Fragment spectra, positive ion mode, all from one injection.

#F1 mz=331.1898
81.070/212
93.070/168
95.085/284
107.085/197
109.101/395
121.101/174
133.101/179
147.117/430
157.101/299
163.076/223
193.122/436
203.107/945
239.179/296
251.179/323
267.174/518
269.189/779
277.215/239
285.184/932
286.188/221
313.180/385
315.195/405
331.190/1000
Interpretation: The ion is C20H27O4+. Likely class: Prenol lipids. Confidence 1.00. Elutes at 4.0 min.
Peak formulas, by exact mass: 81.070 C6H9+; 93.070 C7H9+; 95.085 C7H11+; 107.085 C8H11+; 109.101 C8H13+; 147.117 C11H15+; 157.101 C12H13+; 163.076 C10H11O2+; 193.122 C12H17O2+; 203.107 C13H15O2+; 239.179 C18H23+ (C2H4O4 lost); 251.179 C19H23+ (CH4O4 lost); 267.174 C19H23O+ (CH2O2 + H2O lost); 269.189 C19H25O+ (CH2O3 lost); 285.184 C19H25O2+ (CH2O2 lost); 313.180 C20H25O3+ (H2O lost); 331.190 C20H27O4+ (precursor)

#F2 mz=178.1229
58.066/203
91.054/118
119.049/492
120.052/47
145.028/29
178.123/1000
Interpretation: The ion is C11H16NO+. Likely class: Benzene and substituted derivatives. Confidence 1.00. Elutes at 4.1 min.
Peak formulas, by exact mass: 58.066 C3H8N+; 91.054 C7H7+ (C4H9NO lost); 119.049 C8H7O+ (C3H9N lost); 178.123 C11H16NO+ (precursor)
Chance of each structure for C11H16NO [M]+: 34% (3-formylphenyl)methyl-trimethylazanium, C[N+](C)(C)Cc1cccc(C=O)c1; 27% (2-formylphenyl)methyl-trimethylazanium, C[N+](C)(C)Cc1ccccc1C=O; 16% trimethyl(phenacyl)azanium, C[N+](C)(C)CC(=O)c1ccccc1; 4% (4-formylphenyl)methyl-trimethylazanium, C[N+](C)(C)Cc1ccc(C=O)cc1; 19% not listed

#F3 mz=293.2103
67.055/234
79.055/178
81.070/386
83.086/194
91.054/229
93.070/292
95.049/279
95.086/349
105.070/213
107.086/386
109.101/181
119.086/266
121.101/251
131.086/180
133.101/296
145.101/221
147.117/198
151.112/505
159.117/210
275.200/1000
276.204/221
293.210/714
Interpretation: The ion is C18H29O3+. Likely class: Fatty Acyls. Confidence 1.00. Elutes at 4.1 min.
Peak formulas, by exact mass: 67.055 C5H7+; 79.055 C6H7+; 81.070 C6H9+; 83.086 C6H11+; 91.054 C7H7+; 93.070 C7H9+; 95.049 C6H7O+; 95.086 C7H11+; 105.070 C8H9+; 107.086 C8H11+; 109.101 C8H13+; 119.086 C9H11+; 131.086 C10H11+; 145.101 C11H13+; 147.117 C11H15+; 151.112 C10H15O+; 159.117 C12H15+; 275.200 C18H27O2+ (H2O lost); 293.210 C18H29O3+ (precursor)

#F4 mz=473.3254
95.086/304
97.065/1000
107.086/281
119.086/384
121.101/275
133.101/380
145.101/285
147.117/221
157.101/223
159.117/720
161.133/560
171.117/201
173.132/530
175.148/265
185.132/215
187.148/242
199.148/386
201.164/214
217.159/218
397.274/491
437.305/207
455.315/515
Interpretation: The ion is C29H45O5+. Confidence 1.00. Elutes at 4.2 min.
Peak formulas, by exact mass: 95.086 C7H11+; 97.065 C6H9O+; 107.086 C8H11+; 119.086 C9H11+; 145.101 C11H13+; 147.117 C11H15+; 157.101 C12H13+; 159.117 C12H15+; 161.133 C12H17+; 171.117 C13H15+; 173.132 C13H17+; 175.148 C13H19+; 185.132 C14H17+; 187.148 C14H19+; 199.148 C15H19+; 201.164 C15H21+; 217.159 C15H21O+; 397.274 C26H37O3+ (C3H8O2 lost); 437.305 C29H41O3+ (2 H2O lost); 455.315 C29H43O4+ (H2O lost)

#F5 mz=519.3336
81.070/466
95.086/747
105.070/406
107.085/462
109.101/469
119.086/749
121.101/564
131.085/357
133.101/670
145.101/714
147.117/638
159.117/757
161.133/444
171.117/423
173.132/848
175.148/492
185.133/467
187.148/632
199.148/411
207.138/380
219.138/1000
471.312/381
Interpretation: Likely formula C30H46O7 ([M+H]+, ion C30H47O7+). Confidence 0.95. Elutes at 4.1 min.
Peak formulas, by exact mass: 81.070 C6H9+; 95.086 C7H11+; 105.070 C8H9+; 107.085 C8H11+; 109.101 C8H13+; 119.086 C9H11+; 131.085 C10H11+; 145.101 C11H13+; 147.117 C11H15+; 159.117 C12H15+; 161.133 C12H17+; 171.117 C13H15+; 173.132 C13H17+; 175.148 C13H19+; 185.133 C14H17+; 187.148 C14H19+; 199.148 C15H19+; 207.138 C13H19O2+; 219.138 C14H19O2+; 471.312 C29H43O5+ (CH4O2 lost)

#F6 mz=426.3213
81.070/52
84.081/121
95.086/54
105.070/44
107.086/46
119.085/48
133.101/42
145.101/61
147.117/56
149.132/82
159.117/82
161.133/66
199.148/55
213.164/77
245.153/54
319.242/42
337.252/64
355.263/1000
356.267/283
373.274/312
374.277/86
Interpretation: The ion is C24H44NO5+. Likely class: Steroids and steroid derivatives. Confidence 1.00. Elutes at 3.7 min.
Peak formulas, by exact mass: 81.070 C6H9+; 95.086 C7H11+; 105.070 C8H9+; 107.086 C8H11+; 119.085 C9H11+; 145.101 C11H13+; 147.117 C11H15+; 149.132 C11H17+; 159.117 C12H15+; 161.133 C12H17+; 199.148 C15H19+; 213.164 C16H21+; 337.252 C24H33O+ (H11NO4 lost); 355.263 C24H35O2+ (H9NO3 lost); 373.274 C24H37O3+ (2 H2O + NH3 lost)

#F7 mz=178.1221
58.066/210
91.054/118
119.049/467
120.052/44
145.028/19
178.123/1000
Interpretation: The ion is C11H16NO+. Likely class: Benzene and substituted derivatives. Confidence 1.00. Elutes at 4.0 min.
Peak formulas, by exact mass: 58.066 C3H8N+; 91.054 C7H7+ (C4H9NO lost); 119.049 C8H7O+ (C3H9N lost); 178.123 C11H16NO+ (precursor)
Chance of each structure for C11H16NO [M]+: 34% (3-formylphenyl)methyl-trimethylazanium, C[N+](C)(C)Cc1cccc(C=O)c1; 27% (2-formylphenyl)methyl-trimethylazanium, C[N+](C)(C)Cc1ccccc1C=O; 16% trimethyl(phenacyl)azanium, C[N+](C)(C)CC(=O)c1ccccc1; 4% (4-formylphenyl)methyl-trimethylazanium, C[N+](C)(C)Cc1ccc(C=O)cc1; 19% not listed

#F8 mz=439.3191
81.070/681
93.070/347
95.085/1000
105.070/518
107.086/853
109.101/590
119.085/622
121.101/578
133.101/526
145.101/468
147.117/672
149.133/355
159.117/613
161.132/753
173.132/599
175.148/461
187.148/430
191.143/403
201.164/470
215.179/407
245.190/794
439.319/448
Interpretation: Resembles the [M+H-H2O]+ spectrum of a known compound (CC(=CCCC(C)C1CCC2(C)C3=CCC4C(C)(C)C(=O)CCC4(C)C3CCC12C)C(=O)O, m/z 437.3414); the precursor differs by +O -CH2. (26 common, 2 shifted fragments) Ion formula C29H43O3+. Treat the relationship as a lead only. Elutes at 4.1 min.
Peak formulas, by exact mass: 81.070 C6H9+; 93.070 C7H9+; 95.085 C7H11+; 105.070 C8H9+; 107.086 C8H11+; 109.101 C8H13+; 119.085 C9H11+; 145.101 C11H13+; 147.117 C11H15+; 149.133 C11H17+; 159.117 C12H15+; 161.132 C12H17+; 173.132 C13H17+; 175.148 C13H19+; 187.148 C14H19+; 191.143 C13H19O+; 201.164 C15H21+; 215.179 C16H23+; 439.319 C29H43O3+ (precursor)

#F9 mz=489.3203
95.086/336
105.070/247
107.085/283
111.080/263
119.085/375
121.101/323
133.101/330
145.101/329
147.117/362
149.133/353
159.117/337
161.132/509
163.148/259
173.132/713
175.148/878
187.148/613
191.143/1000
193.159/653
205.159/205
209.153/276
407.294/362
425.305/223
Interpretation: The ion is C29H45O6+. Confidence 0.99. Elutes at 4.0 min.
Peak formulas, by exact mass: 95.086 C7H11+; 105.070 C8H9+; 107.085 C8H11+; 111.080 C7H11O+; 119.085 C9H11+; 145.101 C11H13+; 147.117 C11H15+; 149.133 C11H17+; 159.117 C12H15+; 161.132 C12H17+; 163.148 C12H19+; 173.132 C13H17+; 175.148 C13H19+; 187.148 C14H19+; 191.143 C13H19O+; 193.159 C13H21O+; 205.159 C14H21O+; 209.153 C13H21O2+; 407.294 C28H39O2+ (CH6O4 lost); 425.305 C28H41O3+ (CH2O2 + H2O lost)

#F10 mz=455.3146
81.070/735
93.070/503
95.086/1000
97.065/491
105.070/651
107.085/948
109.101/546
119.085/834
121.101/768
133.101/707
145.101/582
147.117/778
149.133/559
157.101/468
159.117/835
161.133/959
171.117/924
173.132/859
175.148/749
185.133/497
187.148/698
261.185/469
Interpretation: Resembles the [M+H-H2O]+ spectrum of Asiatic Acid (CC1CCC2(C(=O)O)CCC3(C)C(=CCC4C5(C)CC(O)C(O)C(C)(CO)C5CCC43C)C2C1C, m/z 471.3469); the precursor differs by -CH4. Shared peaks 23, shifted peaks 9. Ion formula C29H43O4+. Treat the relationship as a lead only. Possibly an in-source product of F4. Elutes at 4.2 min.
Peak formulas, by exact mass: 81.070 C6H9+; 93.070 C7H9+; 95.086 C7H11+; 105.070 C8H9+; 107.085 C8H11+; 109.101 C8H13+; 119.085 C9H11+; 145.101 C11H13+; 147.117 C11H15+; 149.133 C11H17+; 157.101 C12H13+; 159.117 C12H15+; 161.133 C12H17+; 171.117 C13H15+; 173.132 C13H17+; 175.148 C13H19+; 185.133 C14H17+; 187.148 C14H19+; 261.185 C17H25O2+

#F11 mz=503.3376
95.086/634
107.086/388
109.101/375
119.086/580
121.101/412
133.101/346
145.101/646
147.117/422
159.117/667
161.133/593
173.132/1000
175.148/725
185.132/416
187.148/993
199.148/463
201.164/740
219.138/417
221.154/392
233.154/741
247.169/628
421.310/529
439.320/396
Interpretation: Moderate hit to ilexgeninA, C1(O)CCC2(C)C(CCC3(C)C2CC=C2C4C(C(=O)O)(CCC(C)C4(C)O)CCC23C)C1(C)C(=O)O; C30H46O6 as [M+H]+. The formula is firmer than the structure. Belongs to Prenol lipids. Elutes at 4.3 min.
Peak formulas, by exact mass: 95.086 C7H11+; 107.086 C8H11+; 109.101 C8H13+; 119.086 C9H11+; 145.101 C11H13+; 147.117 C11H15+; 159.117 C12H15+; 161.133 C12H17+; 173.132 C13H17+; 175.148 C13H19+; 185.132 C14H17+; 187.148 C14H19+; 199.148 C15H19+; 201.164 C15H21+; 219.138 C14H19O2+; 221.154 C14H21O2+; 247.169 C16H23O2+; 421.310 C29H41O2+ (CH6O4 lost); 439.320 C29H43O3+ (CH2O2 + H2O lost)

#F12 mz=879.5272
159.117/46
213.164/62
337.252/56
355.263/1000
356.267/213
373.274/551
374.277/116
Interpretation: No confident match or formula. Elutes at 3.7 min.

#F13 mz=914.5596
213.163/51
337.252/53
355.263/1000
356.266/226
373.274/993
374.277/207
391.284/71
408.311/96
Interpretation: Unassigned. Elutes at 3.8 min.

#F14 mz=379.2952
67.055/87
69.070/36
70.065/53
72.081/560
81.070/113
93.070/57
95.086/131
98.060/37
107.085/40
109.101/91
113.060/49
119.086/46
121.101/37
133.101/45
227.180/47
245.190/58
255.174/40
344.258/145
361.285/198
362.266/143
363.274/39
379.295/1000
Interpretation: Likely formula C22H38N2O3 ([M+H]+, ion C22H39N2O3+). Confidence 0.84. Elutes at 3.9 min.
Peak formulas, by exact mass: 67.055 C5H7+; 69.070 C5H9+; 70.065 C4H8N+; 72.081 C4H10N+; 81.070 C6H9+; 93.070 C7H9+; 95.086 C7H11+; 98.060 C5H8NO+; 107.085 C8H11+; 109.101 C8H13+; 113.060 C6H9O2+; 119.086 C9H11+; 245.190 C17H25O+; 344.258 C22H34NO2+ (H2O + NH3 lost); 361.285 C22H37N2O2+ (H2O lost); 362.266 C22H36NO3+ (NH3 lost); 379.295 C22H39N2O3+ (precursor)

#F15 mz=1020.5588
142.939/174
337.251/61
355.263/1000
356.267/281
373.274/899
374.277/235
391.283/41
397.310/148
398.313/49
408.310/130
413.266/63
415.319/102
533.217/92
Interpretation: Unassigned. Elutes at 3.7 min.

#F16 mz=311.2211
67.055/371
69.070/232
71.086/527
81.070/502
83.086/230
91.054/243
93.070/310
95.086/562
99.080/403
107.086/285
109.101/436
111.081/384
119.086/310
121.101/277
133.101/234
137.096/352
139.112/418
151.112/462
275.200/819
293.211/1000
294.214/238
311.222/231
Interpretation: The ion is C18H31O4+. Confidence 1.00. Elutes at 4.1 min.
Peak formulas, by exact mass: 67.055 C5H7+; 69.070 C5H9+; 71.086 C5H11+; 81.070 C6H9+; 83.086 C6H11+; 91.054 C7H7+; 93.070 C7H9+; 95.086 C7H11+; 99.080 C6H11O+; 107.086 C8H11+; 109.101 C8H13+; 111.081 C7H11O+; 119.086 C9H11+; 137.096 C9H13O+; 139.112 C9H15O+; 151.112 C10H15O+; 275.200 C18H27O2+ (2 H2O lost); 293.211 C18H29O3+ (H2O lost); 311.222 C18H31O4+ (precursor)

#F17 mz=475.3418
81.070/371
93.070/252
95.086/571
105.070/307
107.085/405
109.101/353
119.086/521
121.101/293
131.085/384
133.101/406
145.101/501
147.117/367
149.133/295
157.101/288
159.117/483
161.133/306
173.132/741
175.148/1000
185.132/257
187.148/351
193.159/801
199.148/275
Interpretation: Level 3: related to the [M+H]+ ion of ilexgeninA, CC1CCC2(C(=O)O)CCC3(C)C(=CCC4C5(C)CCC(O)C(C)(C(=O)O)C5CCC43C)C2C1(C)O, with -CO (-27.9949 Da). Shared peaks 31, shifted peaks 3. So [M+H]+ of C29H46O5. Treat the relationship as a lead only. Elutes at 3.9 min.
Peak formulas, by exact mass: 81.070 C6H9+; 93.070 C7H9+; 95.086 C7H11+; 105.070 C8H9+; 107.085 C8H11+; 109.101 C8H13+; 119.086 C9H11+; 131.085 C10H11+; 145.101 C11H13+; 147.117 C11H15+; 149.133 C11H17+; 157.101 C12H13+; 159.117 C12H15+; 161.133 C12H17+; 173.132 C13H17+; 175.148 C13H19+; 185.132 C14H17+; 187.148 C14H19+; 193.159 C13H21O+; 199.148 C15H19+

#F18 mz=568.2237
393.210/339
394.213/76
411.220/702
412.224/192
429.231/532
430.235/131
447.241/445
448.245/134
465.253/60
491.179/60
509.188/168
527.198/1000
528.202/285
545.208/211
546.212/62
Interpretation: Unknown. Elutes at 3.7 min.

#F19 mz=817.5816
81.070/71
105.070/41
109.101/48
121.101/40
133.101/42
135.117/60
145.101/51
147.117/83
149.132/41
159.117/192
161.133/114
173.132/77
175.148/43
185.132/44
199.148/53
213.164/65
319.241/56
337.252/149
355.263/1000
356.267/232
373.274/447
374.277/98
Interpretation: The ion is C48H81O10+. Likely class: Steroids and steroid derivatives. Confidence 1.00. Elutes at 3.9 min.
Peak formulas, by exact mass: 81.070 C6H9+; 105.070 C8H9+; 109.101 C8H13+; 135.117 C10H15+; 145.101 C11H13+; 147.117 C11H15+; 149.132 C11H17+; 159.117 C12H15+; 161.133 C12H17+; 173.132 C13H17+; 175.148 C13H19+; 185.132 C14H17+; 199.148 C15H19+; 213.164 C16H21+; 319.241 C24H31+; 337.252 C24H33O+; 355.263 C24H35O2+; 373.274 C24H37O3+
Chance of each structure for C24H40O5 [2M+H]+: 30% Muricholic acid, CC(CCC(=O)O)C1CCC2C3C(O)C(O)C4CC(O)CCC4(C)C3CCC12C; 70% not listed

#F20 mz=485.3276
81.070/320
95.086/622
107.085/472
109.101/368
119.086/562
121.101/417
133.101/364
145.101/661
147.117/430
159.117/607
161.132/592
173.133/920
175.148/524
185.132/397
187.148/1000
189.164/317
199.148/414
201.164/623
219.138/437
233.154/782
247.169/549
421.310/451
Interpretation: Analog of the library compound (C=C(C)C1CCC2(C(=O)O)CCC3(C)C(CCC4C5(C)CCC(=O)C(C)(C)C5C(O)CC43C)C12); mass difference +13.9793, +O -H2. 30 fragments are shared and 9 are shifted. Likely C30H44O5, observed as [M+H]+. Probably CH2 oxidized to a carbonyl; the site is not known. The formula is firmer than the structure. Elutes at 4.3 min.
Peak formulas, by exact mass: 81.070 C6H9+; 95.086 C7H11+; 107.085 C8H11+; 109.101 C8H13+; 119.086 C9H11+; 145.101 C11H13+; 147.117 C11H15+; 159.117 C12H15+; 161.132 C12H17+; 173.133 C13H17+; 175.148 C13H19+; 185.132 C14H17+; 187.148 C14H19+; 189.164 C14H21+; 199.148 C15H19+; 201.164 C15H21+; 219.138 C14H19O2+; 233.154 C15H21O2+; 421.310 C29H41O2+ (CH2O2 + H2O lost)

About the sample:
Sample origin: Mus musculus
Acquired on: Q Exactive
Study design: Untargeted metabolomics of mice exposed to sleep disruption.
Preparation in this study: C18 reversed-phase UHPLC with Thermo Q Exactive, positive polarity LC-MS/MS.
Treatment: sleep disruption (group not specified)
Method: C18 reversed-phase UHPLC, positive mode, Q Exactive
Strain: C57BL/6N
Dataset: ONR MouseStudy
